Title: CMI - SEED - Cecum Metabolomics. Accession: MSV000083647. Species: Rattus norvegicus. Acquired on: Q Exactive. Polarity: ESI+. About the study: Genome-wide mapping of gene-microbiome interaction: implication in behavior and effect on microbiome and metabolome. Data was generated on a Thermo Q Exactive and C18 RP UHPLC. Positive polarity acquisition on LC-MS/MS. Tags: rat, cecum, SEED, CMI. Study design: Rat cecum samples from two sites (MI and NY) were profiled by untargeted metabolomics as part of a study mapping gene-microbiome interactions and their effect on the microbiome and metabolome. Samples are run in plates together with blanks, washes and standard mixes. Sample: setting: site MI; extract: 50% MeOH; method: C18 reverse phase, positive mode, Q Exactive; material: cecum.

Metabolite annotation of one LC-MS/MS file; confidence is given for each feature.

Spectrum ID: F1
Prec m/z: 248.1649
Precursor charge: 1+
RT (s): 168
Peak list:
  55.0548=7.01 = C4H7+
  83.0496=4.62 = C5H7O+
  95.8649=3.13
  101.0597=19.91 = C5H9O2+
  127.1553=3.43
  148.1119=61.38 = C10H14N+
  149.1145=3.58
  230.1288=20.42
  248.1647=100.00 = C15H22NO2+ (precursor)
Composition C15H22NO2+; not identified further. Confidence 1.00.

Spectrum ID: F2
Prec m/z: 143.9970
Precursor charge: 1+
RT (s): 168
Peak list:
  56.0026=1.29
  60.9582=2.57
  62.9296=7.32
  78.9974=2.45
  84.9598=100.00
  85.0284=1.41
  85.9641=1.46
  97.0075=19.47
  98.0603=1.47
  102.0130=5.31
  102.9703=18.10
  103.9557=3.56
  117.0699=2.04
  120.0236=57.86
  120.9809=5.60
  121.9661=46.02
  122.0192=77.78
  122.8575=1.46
Unknown.

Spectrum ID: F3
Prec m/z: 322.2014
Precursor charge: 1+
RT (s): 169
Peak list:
  55.0548=7.90 = C4H7+
  59.0496=0.92
  70.8874=0.80
  83.0492=6.66 = C5H7O+
  84.0808=1.60 = C5H10N+
  96.9223=1.24
  101.0597=12.63 = C5H9O2+
  131.0694=1.17
  160.0000=1.34
  161.1059=1.10
  176.1434=2.16 = C12H18N+
  204.1383=30.52 = C13H18NO+
  222.1492=26.66 = C13H20NO2+
  223.1450=5.86
  279.0164=1.28
  322.2011=100.00 = C18H28NO4+ (precursor)
Composition C18H28NO4+; not identified further. Confidence 1.00.

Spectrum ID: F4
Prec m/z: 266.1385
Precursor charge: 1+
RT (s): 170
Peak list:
  72.0809=4.53 = C4H10N+
  87.0441=5.26 = C4H7O2+
  100.0757=100.00 = C5H10NO+
  107.0489=30.57 = C7H7O+
  118.0864=39.55 = C5H12NO2+
  145.9243=3.18
  165.1021=5.85
  222.1127=4.22 = C12H16NO3+
  249.1238=3.62
  266.1392=14.14 = C14H20NO4+ (precursor)
Composition C14H20NO4+; not identified further. Confidence 1.00.

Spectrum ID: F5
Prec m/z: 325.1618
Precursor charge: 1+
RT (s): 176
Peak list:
  84.0813=3.14
  123.0810=2.56
  135.9801=2.46
  244.9294=2.69
  263.1613=100.00 = C14H24NaO3+
  264.1652=12.43
  284.0917=4.04
  307.1505=29.74 = C15H24NaO5+
  308.0914=6.31
  308.1535=4.20
  325.1609=37.52 = C15H26NaO6+ (precursor)
Likely formula C15H26O6 ([M+Na]+, ion C15H26NaO6+). Confidence 0.98.

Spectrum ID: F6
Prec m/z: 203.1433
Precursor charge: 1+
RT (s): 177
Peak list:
  119.0855=49.98 = C9H11+
  120.0887=3.18
  131.0856=1.46
  133.0651=2.82
  133.1013=2.26
  143.0854=1.60
  144.0930=1.38
  145.1014=2.81
  157.1013=3.99
  159.1168=100.00 = C12H15+
  160.1203=8.94
  161.1325=1.39
  170.1091=1.58
  175.1484=1.85
  185.1325=8.05 = C14H17+
  203.1430=37.08 = C14H19O+ (precursor)
Composition C14H19O+; not identified further. Confidence 0.99.

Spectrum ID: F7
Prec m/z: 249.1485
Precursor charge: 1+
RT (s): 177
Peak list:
  55.0547=6.77 = C4H7+
  105.0703=16.36 = C8H9+
  107.0860=30.74 = C8H11+
  110.8946=6.48
  113.0963=10.78 = C7H13O+
  119.0859=28.66 = C9H11+
  143.0862=9.41 = C11H11+
  145.1017=34.33 = C11H13+
  150.1280=11.05
  159.1171=9.65 = C12H15+
  161.1326=8.68 = C12H17+
  163.1119=12.48 = C11H15O+
  185.1335=15.70
  189.1269=83.74 = C13H17O+
  191.1069=9.33 = C12H15O2+
  203.1433=59.18 = C14H19O+
  205.1216=9.75 = C13H17O2+
  221.1538=16.61 = C14H21O2+
  231.1373=100.00 = C15H19O2+
  233.9898=8.13
  243.0652=7.88
  249.1477=93.85 = C15H21O3+ (precursor)
Composition C15H21O3+; not identified further. Confidence 1.00.

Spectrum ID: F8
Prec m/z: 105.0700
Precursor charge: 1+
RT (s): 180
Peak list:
  53.0391=6.39 = C4H5+
  58.0655=1.20
  64.9275=0.63
  79.0544=26.61 = C6H7+
  95.0491=3.78
  103.0542=19.87
  105.0699=100.00 = C8H9+ (precursor)
Composition C8H9+; not identified further. Confidence 1.00.

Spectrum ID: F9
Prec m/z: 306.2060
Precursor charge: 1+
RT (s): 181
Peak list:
  55.0546=3.35 = C4H7+
  101.0597=9.57 = C5H9O2+
  121.1016=2.00 = C9H13+
  161.1632=2.01
  164.0709=2.97 = C9H10NO2+
  206.1535=24.72 = C13H20NO+
  220.1324=3.16 = C13H18NO2+
  222.1130=4.16 = C12H16NO3+
  306.2060=100.00 = C18H28NO3+ (precursor)
Composition C18H28NO3+; not identified further. Confidence 0.97.

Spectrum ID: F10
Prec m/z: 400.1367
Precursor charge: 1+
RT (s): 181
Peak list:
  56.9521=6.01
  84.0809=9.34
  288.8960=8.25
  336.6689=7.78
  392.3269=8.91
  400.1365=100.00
Not annotated.

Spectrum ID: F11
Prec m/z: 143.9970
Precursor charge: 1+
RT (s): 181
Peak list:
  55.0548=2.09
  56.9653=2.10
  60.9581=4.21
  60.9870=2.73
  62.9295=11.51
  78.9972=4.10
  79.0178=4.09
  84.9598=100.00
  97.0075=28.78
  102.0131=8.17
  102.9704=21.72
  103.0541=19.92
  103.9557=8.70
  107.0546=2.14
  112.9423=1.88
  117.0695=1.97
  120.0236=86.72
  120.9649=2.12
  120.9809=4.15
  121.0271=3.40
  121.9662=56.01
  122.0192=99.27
Not annotated.

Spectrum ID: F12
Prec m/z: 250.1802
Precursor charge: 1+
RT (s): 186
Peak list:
  55.0548=10.38 = C4H7+
  62.0695=2.63
  68.0248=2.27
  83.0493=2.79 = C5H7O+
  101.0597=23.14 = C5H9O2+
  107.0490=3.41 = C7H7O+
  150.1279=47.97 = C10H16N+
  195.0853=2.86
  203.9382=2.77
  250.1798=100.00 = C15H24NO2+ (precursor)
Composition C15H24NO2+; not identified further. Confidence 1.00.
